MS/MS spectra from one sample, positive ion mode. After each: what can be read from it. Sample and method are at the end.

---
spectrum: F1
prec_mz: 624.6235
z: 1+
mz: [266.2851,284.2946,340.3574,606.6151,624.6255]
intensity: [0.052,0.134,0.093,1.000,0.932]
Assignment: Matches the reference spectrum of Cer 40:0;O2: C40H81NO3, ion [M+H]+. Sum composition; the individual chains are not resolved. Compound class: ceramide. Retention 487 s.
Peak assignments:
  624.6255: C40H82NO3+ (precursor)
  606.6151: C40H80NO2+
  340.3574: C22H46NO+
  284.2946: C18H38NO+
  266.2851: C18H36N+

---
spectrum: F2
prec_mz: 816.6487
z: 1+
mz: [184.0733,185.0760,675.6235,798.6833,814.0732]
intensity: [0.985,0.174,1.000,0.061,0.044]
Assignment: Precursor ion composition C46H91NO8P+; no structure assigned. Retention 529 s.
Peak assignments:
  184.0733: C5H15NO4P+

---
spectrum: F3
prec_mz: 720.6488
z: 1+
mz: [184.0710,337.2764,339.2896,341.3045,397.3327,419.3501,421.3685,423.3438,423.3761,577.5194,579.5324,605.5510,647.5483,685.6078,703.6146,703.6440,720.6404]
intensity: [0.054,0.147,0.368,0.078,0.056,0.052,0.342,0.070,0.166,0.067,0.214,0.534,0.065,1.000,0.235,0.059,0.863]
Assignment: Precursor ion composition C45H86NO5+; no structure assigned. Retention 544 s.
Peak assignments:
  605.5510: C39H73O4+
  579.5324: C37H71O4+
  577.5194: C37H69O4+
  421.3685: C27H49O3+
  419.3501: C27H47O3+
  397.3327: C24H45O4+
  341.3045: C21H41O3+
  339.2896: C21H39O3+
  337.2764: C24H35N+•

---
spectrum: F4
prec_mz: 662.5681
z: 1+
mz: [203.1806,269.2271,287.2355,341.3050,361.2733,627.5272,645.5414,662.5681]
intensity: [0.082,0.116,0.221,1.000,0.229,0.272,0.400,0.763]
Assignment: Best ion formula, uncertain: C41H76NO5+. Retention 496 s.
Peak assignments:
  662.5681: C41H76NO5+ (precursor)
  645.5414: C41H73O5+
  361.2733: C23H37O3+
  341.3050: C21H41O3+
  287.2355: C20H31O+
  269.2271: C20H29+
  203.1806: C15H23+

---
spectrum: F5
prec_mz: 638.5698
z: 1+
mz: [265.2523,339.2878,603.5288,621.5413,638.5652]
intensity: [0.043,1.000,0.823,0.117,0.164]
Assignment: Likely formula C39H72O5 ([M+NH4]+, ion C39H76NO5+). Class: Glycerolipids. Retention 485 s.
Peak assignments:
  638.5652: C39H76NO5+ (precursor)
  339.2878: C21H39O3+
  265.2523: C18H33O+

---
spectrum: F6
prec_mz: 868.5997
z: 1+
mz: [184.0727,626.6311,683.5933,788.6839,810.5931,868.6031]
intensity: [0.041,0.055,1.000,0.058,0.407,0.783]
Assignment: phosphatidylserine; PS 42:4; C48H86NO10P; [M+H]+. Retention 410 s.

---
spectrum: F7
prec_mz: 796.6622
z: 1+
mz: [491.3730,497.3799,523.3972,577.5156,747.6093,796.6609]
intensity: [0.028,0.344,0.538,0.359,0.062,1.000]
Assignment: Likely formula C47H86O8 ([M+NH4]+, ion C47H90NO8+). Class: Glycerolipids. Retention 524 s.
Peak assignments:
  796.6609: C47H90NO8+ (precursor)
  747.6093: C46H83O7+
  577.5156: C37H69O4+
  523.3972: C31H55O6+
Candidates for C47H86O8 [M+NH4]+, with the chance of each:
  CCCCCCCCC=CCCCCCCCC(=O)OCC(COC(=O)CCCCCCCCCCCCCCC)OC(=O)CCCCCCCC(=O)OC (in silico): 0.10
  CCCCCCCCC=CCCCCCCCC(=O)OC(COC(=O)CCCCCCCCCCCCCCC)COC(=O)CCCCCCCC(=O)OC (in silico): 0.08
  not listed: 0.82

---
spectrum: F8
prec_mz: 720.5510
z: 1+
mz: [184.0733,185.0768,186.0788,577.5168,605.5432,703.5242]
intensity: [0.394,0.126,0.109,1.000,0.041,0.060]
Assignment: The ion is C39H79NO8P+. Class: Glycerophospholipids. Retention 379 s.
Peak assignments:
  703.5242: C39H76O8P+
  577.5168: C37H69O4+
  184.0733: C5H15NO4P+

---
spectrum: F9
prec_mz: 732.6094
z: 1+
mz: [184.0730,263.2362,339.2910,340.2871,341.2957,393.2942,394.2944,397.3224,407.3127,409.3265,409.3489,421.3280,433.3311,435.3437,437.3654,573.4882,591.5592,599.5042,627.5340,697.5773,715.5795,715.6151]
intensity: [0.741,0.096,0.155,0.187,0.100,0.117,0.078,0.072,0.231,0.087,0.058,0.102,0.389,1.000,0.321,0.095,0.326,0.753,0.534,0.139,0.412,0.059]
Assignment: The ion is best explained as C45H82NO6+. Retention 526 s.
Peak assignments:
  697.5773: C45H77O5+
  627.5340: C41H71O4+
  599.5042: C39H67O4+
  573.4882: C37H65O4+
  437.3654: C27H49O4+
  433.3311: C27H45O4+
  394.2944: C23H40NO4+
  340.2871: C20H38NO3+
  339.2910: C21H39O3+
  263.2362: C18H31O+
  184.0730: C9H12O4+•

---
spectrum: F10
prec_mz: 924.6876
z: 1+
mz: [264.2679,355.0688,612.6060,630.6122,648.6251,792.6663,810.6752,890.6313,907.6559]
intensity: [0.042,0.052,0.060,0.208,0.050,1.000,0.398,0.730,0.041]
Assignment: The ion is C48H98N3O11S+. This ion alone may not settle the call. Retention 405 s.
Peak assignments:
  630.6122: C37H80N3O4+
  612.6060: C37H78N3O3+
  355.0688: C12H19O10S+
  264.2679: C18H34N+

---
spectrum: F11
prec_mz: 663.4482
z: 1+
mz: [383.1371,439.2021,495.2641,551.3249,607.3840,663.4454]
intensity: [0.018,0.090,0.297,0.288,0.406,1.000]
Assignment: Formula only (level 4): C42H63O4P, [M+H]+. Retention 465 s.
Peak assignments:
  495.2641: C30H40O4P+
  439.2021: C26H32O4P+

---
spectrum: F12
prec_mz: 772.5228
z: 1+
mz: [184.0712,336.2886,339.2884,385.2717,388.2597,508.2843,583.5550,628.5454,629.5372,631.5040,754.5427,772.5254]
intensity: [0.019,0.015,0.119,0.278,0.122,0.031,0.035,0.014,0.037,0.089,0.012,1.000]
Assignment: The ion is C45H75NO7P+. Class: Glycerophospholipids. Retention 381 s.
Peak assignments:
  772.5254: C45H75NO7P+ (precursor)
  628.5454: C44H70NO+
  508.2843: C27H43NO6P+
  388.2597: C20H39NO4P+
  339.2884: C21H39O3+
  336.2886: C21H38NO2+

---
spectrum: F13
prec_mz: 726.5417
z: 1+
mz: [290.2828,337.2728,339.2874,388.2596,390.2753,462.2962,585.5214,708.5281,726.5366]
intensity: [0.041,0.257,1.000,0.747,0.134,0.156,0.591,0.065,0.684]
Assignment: Level 3: related to PE O-36:2, with -H4 (-4.0313 Da). Likely C41H76NO7P, observed as [M+H]+. Treat the relationship as a lead only. Retention 417 s.
Peak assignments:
  726.5366: C41H77NO7P+ (precursor)
  585.5214: C39H69O3+
  462.2962: C23H45NO6P+
  388.2596: C20H39NO4P+
  339.2874: C21H39O3+
  290.2828: C20H36N+

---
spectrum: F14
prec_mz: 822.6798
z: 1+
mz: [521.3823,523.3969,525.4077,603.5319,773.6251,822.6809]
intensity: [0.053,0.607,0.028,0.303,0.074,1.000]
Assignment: Likely formula C49H88O8 ([M+NH4]+, ion C49H92NO8+). Class: Glycerolipids. Retention 527 s.
Peak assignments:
  822.6809: C49H92NO8+ (precursor)
  773.6251: C48H85O7+
  603.5319: C39H71O4+
  523.3969: C31H55O6+
  521.3823: C31H53O6+
Candidates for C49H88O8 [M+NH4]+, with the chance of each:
  CCCCCCCCC=CCCCCCCCC(=O)OCC(COC(=O)CCCCCCCC=CCCCCCCCC)OC(=O)CCCCCCCC(=O)OC (in silico): 0.07
  CCCCCCCCC=CCCCCCCCC(=O)OCC(COC(=O)CCCCCCCC(=O)OC)OC(=O)CCCCCCCC=CCCCCCCCC (in silico): 0.06
  not listed: 0.87

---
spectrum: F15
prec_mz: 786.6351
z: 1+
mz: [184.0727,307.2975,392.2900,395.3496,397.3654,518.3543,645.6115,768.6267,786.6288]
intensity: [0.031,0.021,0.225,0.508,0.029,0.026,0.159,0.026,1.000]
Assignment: The ion is best explained as C45H89NO7P+. Retention 529 s.
Peak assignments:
  786.6288: C45H89NO7P+ (precursor)
  768.6267: C45H87NO6P+
  397.3654: C25H49O3+
  395.3496: C25H47O3+
  392.2900: C20H43NO4P+
  184.0727: C5H15NO4P+

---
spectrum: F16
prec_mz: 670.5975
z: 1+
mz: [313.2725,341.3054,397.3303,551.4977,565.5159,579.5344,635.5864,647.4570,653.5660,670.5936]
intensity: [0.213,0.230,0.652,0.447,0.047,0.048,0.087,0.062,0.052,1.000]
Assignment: [M+NH4]+ of TG 37:0, C40H76O6 (rule-based lipid annotation). Only the total of carbons and double bonds is known. Retention 544 s.
Peak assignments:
  670.5936: C40H80NO6+ (precursor)
  579.5344: C37H71O4+
  565.5159: C36H69O4+
  397.3303: C24H45O4+
  341.3054: C21H41O3+
  313.2725: C19H37O3+

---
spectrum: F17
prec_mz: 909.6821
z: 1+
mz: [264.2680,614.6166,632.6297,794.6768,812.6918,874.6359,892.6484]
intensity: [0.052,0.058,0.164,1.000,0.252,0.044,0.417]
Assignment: Likely formula C48H93NO11S ([M+NH4]+, ion C48H97N2O11S+). Class: Sphingolipids. Retention 436 s.
Peak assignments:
  794.6768: C44H92NO10+
  264.2680: C18H34N+

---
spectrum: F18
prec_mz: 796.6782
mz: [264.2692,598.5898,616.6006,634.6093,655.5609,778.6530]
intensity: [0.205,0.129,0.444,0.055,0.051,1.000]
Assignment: Unknown. Retention 463 s.

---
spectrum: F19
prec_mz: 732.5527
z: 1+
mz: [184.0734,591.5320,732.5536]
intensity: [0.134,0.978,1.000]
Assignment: The ion is C40H79NO8P+. Class: Glycerophospholipids. Retention 435 s.
Peak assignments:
  732.5536: C40H79NO8P+ (precursor)
  591.5320: C38H71O4+
  184.0734: C5H15NO4P+

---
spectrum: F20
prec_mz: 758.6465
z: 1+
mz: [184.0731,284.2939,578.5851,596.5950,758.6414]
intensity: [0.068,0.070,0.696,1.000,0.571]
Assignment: Level 3: related to HexCer 42:1;O2, with -C4H6 (-54.0470 Da). Ion C44H88NO8+, neutral C44H87NO8. The scaffold is a hypothesis. Retention 457 s.
Peak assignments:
  596.5950: C38H78NO3+
  578.5851: C38H76NO2+
  284.2939: C18H38NO+

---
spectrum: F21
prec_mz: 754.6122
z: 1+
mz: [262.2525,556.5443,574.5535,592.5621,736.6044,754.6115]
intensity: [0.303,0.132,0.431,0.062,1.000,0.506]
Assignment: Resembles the [M+H]+ spectrum of HexCer 42:2;O2 (m/z 810.6817); the precursor differs by -C4H8. Likely C44H83NO8, observed as [M+H]+. Reads as C4H8 fewer (shorter chain). The link is tentative. Retention 423 s.
Peak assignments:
  754.6115: C44H84NO8+ (precursor)
  736.6044: C44H82NO7+
  574.5535: C38H72NO2+
  556.5443: C38H70NO+
  262.2525: C18H32N+

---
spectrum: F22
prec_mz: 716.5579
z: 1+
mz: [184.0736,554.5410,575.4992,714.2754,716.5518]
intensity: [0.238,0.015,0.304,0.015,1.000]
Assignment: [M+H]+ of PC O-32:2, C40H78NO7P (rule-based lipid annotation). Retention 402 s.
Peak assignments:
  716.5518: C40H79NO7P+ (precursor)
  184.0736: C5H15NO4P+

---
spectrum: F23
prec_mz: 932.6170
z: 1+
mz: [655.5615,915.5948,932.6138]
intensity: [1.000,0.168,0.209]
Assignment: Lipid: PI 40:4 (C49H87O13P, [M+NH4]+). Only the total of carbons and double bonds is known. Retention 380 s.
Peak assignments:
  932.6138: C49H91NO13P+ (precursor)
  915.5948: C49H88O13P+

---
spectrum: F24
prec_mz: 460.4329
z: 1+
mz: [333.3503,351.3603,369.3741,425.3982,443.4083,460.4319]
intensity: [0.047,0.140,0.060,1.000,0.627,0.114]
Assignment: Likely formula C27H54O4 ([M+NH4]+, ion C27H58NO4+). Class: Glycerolipids. Retention 386 s.
Peak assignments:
  460.4319: C27H58NO4+ (precursor)
  443.4083: C27H55O4+
  425.3982: C27H53O3+
  369.3741: C24H49O2+
  351.3603: C24H47O+
  333.3503: C24H45+

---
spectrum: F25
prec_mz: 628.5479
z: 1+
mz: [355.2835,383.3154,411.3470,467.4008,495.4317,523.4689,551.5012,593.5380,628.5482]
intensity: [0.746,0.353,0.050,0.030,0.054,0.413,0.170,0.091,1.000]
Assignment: Likely formula C37H70O6 ([M+NH4]+, ion C37H74NO6+). Class: Glycerolipids. Retention 503 s.
Peak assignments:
  628.5482: C37H74NO6+ (precursor)
  551.5012: C35H67O4+
  523.4689: C33H63O4+
  411.3470: C25H47O4+
  383.3154: C23H43O4+
  355.2835: C21H39O4+

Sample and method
Organism: Mus musculus
Treatment: high-fat diet (54% kcal lard)
Method: QTOF positive mode
Strain: BTBR
Material: sciatic nerve
Time: 36 weeks of age
Genotype: ob/+ heterozygote
Title: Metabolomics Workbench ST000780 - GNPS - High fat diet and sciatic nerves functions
